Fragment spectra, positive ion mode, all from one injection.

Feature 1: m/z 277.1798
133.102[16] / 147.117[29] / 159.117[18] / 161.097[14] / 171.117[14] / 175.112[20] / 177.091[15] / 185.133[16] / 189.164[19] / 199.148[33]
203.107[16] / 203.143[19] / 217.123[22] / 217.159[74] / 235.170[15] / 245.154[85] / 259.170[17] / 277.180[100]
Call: Level 3: related to the [M+H-2H2O]+ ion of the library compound, COC(=O)C1=CC(O)C23OOC1CC2(C)CCC3C(C)C, with +CH4 (+16.0313 Da). (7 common, 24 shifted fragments) Ion formula C17H25O3+. Treat the relationship as a lead only. RT 19.7 min.

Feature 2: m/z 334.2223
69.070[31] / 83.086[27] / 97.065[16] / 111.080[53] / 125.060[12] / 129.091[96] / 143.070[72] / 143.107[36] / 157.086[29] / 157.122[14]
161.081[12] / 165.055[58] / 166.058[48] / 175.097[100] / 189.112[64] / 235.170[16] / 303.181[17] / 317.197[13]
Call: C16H32NO6+; most likely C16H28O6 as [M+NH4]+. No structure assigned. Estimated probability 0.97. RT 19.7 min.

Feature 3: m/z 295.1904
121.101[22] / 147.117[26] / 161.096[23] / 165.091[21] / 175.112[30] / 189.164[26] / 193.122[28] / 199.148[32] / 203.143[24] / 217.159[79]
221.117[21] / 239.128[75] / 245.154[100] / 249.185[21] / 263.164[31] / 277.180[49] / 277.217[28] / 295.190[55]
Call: C17H27O4+; most likely C17H26O4 as [M+H]+. No structure assigned. Estimated probability 0.94. RT 19.7 min.

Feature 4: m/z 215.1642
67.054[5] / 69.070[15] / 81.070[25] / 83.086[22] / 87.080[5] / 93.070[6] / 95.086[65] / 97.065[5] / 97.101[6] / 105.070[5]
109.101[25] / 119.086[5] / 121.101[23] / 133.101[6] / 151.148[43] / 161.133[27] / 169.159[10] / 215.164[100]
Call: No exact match. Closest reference: Dodecanedioic acid, O=C(O)CCCCCCCCCCC(=O)O ([M+H-H2O]+ 213.1485), shifted by +2.0157 (+H2). 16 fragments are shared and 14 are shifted. That gives C12H23O3+. Suggests two more hydrogens (a reduced form). The link is tentative. RT 19.7 min.

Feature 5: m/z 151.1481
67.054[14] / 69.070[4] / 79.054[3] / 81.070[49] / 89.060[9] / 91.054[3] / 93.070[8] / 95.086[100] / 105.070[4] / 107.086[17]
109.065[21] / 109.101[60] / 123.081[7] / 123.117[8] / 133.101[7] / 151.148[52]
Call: Ion formula C11H19+; adduct and structure open. Estimated probability 1.00. RT 19.7 min.

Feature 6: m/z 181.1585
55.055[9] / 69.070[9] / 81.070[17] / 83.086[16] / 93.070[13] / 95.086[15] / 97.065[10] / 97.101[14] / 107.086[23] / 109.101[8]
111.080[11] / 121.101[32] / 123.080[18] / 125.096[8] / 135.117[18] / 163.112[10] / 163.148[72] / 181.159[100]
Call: Ion formula C12H21O+; adduct and structure open. Estimated probability 1.00. RT 19.8 min.

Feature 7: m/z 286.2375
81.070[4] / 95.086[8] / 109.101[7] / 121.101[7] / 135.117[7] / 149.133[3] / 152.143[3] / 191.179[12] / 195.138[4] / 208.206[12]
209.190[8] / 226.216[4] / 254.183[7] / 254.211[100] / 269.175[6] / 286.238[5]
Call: C16H32NO3+; most likely C16H31NO3 as [M+H]+. No structure assigned. Estimated probability 0.98. RT 19.8 min.

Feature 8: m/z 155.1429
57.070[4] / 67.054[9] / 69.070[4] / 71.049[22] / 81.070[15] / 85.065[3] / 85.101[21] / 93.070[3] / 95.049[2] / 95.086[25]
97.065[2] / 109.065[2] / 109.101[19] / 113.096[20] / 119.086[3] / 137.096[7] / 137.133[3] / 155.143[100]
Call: Ion formula C10H19O+; adduct and structure open. May be an in-source fragment. Estimated probability 1.00. RT 19.8 min.

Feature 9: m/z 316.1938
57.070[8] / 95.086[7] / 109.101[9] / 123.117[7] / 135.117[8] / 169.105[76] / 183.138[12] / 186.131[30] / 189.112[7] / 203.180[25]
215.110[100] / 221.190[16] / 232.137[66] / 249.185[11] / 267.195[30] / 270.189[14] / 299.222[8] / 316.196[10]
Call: C16H30NO3S+; most likely C16H29NO3S as [M+H]+. No structure assigned. Estimated probability 0.83. RT 19.8 min.

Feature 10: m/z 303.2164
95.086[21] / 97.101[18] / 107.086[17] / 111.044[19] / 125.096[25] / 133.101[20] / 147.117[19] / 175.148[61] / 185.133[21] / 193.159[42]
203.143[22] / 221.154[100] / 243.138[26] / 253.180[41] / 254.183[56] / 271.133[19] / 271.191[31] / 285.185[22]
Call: C16H31O5+; most likely C16H30O5 as [M+H]+. No structure assigned. Estimated probability 0.99. RT 19.8 min.

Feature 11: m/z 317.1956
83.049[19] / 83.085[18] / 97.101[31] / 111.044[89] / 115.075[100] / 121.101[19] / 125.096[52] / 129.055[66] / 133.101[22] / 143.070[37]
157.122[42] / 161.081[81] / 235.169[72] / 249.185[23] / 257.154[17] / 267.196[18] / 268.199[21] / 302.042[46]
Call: C16H29O6+; most likely C16H28O6 as [M+H]+. No structure assigned. Estimated probability 0.97. RT 19.8 min.

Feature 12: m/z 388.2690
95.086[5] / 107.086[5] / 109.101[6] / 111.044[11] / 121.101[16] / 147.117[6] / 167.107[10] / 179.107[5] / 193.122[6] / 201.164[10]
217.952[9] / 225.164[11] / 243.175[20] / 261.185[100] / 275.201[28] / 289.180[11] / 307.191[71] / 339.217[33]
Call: C20H38NO6+; most likely C20H34O6 as [M+NH4]+. No structure assigned. Estimated probability 0.97. RT 19.8 min.

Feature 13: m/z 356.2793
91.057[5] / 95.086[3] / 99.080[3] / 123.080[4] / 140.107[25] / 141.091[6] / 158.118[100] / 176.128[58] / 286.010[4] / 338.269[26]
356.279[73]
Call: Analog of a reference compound (CC(C)CC1NC(=O)CCCCCCCC(C)OC(=O)CC1O); mass difference +28.0313, +C2H4. 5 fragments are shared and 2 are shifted. Likely C20H37NO4, observed as [M+H]+. The scaffold is a hypothesis. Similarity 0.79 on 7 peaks. RT 19.9 min.

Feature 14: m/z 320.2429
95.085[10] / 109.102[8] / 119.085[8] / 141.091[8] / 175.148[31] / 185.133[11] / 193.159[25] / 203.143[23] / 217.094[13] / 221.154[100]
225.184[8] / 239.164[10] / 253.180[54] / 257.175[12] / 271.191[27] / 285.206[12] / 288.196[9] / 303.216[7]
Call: C16H34NO5+; most likely C16H30O5 as [M+NH4]+. No structure assigned. Estimated probability 0.99. RT 19.9 min.

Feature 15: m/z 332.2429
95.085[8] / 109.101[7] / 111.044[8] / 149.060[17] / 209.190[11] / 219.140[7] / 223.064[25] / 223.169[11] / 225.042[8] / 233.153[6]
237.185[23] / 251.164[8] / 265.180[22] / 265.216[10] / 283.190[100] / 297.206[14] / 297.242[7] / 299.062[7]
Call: C17H34NO5+; most likely C17H30O5 as [M+NH4]+. No structure assigned. Estimated probability 0.99. RT 19.9 min.

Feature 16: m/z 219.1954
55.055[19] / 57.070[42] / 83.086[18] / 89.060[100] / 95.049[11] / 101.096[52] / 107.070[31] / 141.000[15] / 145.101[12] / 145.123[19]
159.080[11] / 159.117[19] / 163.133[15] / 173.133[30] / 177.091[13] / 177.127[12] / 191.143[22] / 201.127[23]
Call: C12H27O3+; most likely C12H26O3 as [M+H]+. No structure assigned. Likely class: Organooxygen compounds. Estimated probability 0.93. RT 19.9 min.

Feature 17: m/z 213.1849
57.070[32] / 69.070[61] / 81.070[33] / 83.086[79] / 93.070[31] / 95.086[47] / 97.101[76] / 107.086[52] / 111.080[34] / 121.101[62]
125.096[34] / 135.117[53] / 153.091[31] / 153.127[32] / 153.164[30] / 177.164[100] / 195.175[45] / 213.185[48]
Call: Ion formula C13H25O2+; adduct and structure open. Estimated probability 1.00. RT 20.0 min.

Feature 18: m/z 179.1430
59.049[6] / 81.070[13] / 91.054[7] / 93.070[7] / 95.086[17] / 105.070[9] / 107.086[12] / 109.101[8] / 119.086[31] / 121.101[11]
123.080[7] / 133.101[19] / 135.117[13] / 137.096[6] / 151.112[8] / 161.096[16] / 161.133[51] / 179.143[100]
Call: Ion formula C12H19O+; adduct and structure open. Estimated probability 1.00. RT 20.0 min.

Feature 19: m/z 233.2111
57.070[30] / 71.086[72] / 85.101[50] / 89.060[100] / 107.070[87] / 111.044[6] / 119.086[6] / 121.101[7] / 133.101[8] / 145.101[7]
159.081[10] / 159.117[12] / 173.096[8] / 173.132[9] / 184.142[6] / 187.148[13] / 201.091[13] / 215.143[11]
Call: C13H29O3+; most likely C13H28O3 as [M+H]+. No structure assigned. Estimated probability 0.98. RT 20.0 min.
Candidates for C13H28O3 [M+H]+, with the chance of each: 33% 2-(2-nonoxyethoxy)ethanol, CCCCCCCCCOCCOCCO | 3% 2-[2-(7-methyloctoxy)ethoxy]ethanol, CC(C)CCCCCCOCCOCCO | 64% other

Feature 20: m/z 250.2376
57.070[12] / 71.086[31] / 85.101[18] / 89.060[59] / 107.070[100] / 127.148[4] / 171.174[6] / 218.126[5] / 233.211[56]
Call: C13H32NO3+; most likely C13H28O3 as [M+NH4]+. No structure assigned. Likely class: Organooxygen compounds. Estimated probability 0.98. RT 20.0 min.
Candidates for C13H28O3 [M+NH4]+, with the chance of each: 41% 2-(2-nonoxyethoxy)ethanol, CCCCCCCCCOCCOCCO | 9% 2-[2-(7-methyloctoxy)ethoxy]ethanol, CC(C)CCCCCCOCCOCCO | 4% 2-[2-(6-methyloctoxy)ethoxy]ethanol, CCC(C)CCCCCOCCOCCO | 46% other

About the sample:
Listed for the study as a whole: Synechococcus, environmental samples
Instrument: Q Exactive HF
Preparation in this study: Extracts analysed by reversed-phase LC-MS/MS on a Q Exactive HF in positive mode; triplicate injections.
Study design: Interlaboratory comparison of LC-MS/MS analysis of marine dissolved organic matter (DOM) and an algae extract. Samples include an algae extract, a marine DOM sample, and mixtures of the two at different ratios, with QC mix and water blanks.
Method: positive mode LC-MS/MS, Q Exactive HF
Title: DOM Interlab-LCMS 2021 - Lab24
